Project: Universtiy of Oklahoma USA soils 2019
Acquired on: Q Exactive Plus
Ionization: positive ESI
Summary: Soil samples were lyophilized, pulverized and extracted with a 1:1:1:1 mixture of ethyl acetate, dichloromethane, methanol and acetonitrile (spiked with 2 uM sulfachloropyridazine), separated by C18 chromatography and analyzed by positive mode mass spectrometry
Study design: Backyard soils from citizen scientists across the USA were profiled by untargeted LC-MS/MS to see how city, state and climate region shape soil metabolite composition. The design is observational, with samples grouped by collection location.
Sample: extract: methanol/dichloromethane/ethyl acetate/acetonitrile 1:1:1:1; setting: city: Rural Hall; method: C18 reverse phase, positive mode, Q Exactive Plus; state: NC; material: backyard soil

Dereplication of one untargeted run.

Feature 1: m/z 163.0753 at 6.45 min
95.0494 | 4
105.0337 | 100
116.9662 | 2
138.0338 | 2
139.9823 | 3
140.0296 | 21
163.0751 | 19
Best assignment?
Composition C10H11O2+; not identified further.
Peaks:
95.0494 C6H7O+ loss of C4H4O
105.0337 C7H5O+ loss of C3H6O
163.0751 precursor
Ranked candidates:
3-hydroxypropyl benzoate, O=C(OCCCO)c1ccccc1 as [M+H-H2O]+ 5%
Benzoylacetone, CC(=O)CC(=O)c1ccccc1 as [M+H]+ 5%
Allyl benzoate, C=CCOC(=O)c1ccccc1 as [M+H]+ 4%
something else 86%

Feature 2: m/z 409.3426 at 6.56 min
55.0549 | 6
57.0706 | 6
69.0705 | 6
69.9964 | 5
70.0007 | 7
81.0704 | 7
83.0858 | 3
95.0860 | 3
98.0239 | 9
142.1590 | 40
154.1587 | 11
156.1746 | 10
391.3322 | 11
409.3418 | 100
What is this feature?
Composition C24H45N2O3+; not identified further.
Peaks:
55.0549 C4H7+
57.0706 C4H9+
69.0705 C5H9+
81.0704 C6H9+
83.0858 C6H11+
95.0860 C7H11+
98.0239 C4H4NO2+
142.1590 C9H20N+
154.1587 C10H20N+
156.1746 C10H22N+
391.3322 C24H43N2O2+ loss of H2O
409.3418 precursor

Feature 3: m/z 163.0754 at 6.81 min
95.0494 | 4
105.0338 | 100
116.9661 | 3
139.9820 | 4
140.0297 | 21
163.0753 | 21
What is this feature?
Composition C10H11O2+; not identified further.
Peaks:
95.0494 C6H7O+ loss of C4H4O
105.0338 C7H5O+ loss of C3H6O
163.0753 precursor
Ranked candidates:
3-hydroxypropyl benzoate, O=C(OCCCO)c1ccccc1 as [M+H-H2O]+ 5%
Benzoylacetone, CC(=O)CC(=O)c1ccccc1 as [M+H]+ 5%
Allyl benzoate, C=CCOC(=O)c1ccccc1 as [M+H]+ 4%
something else 86%
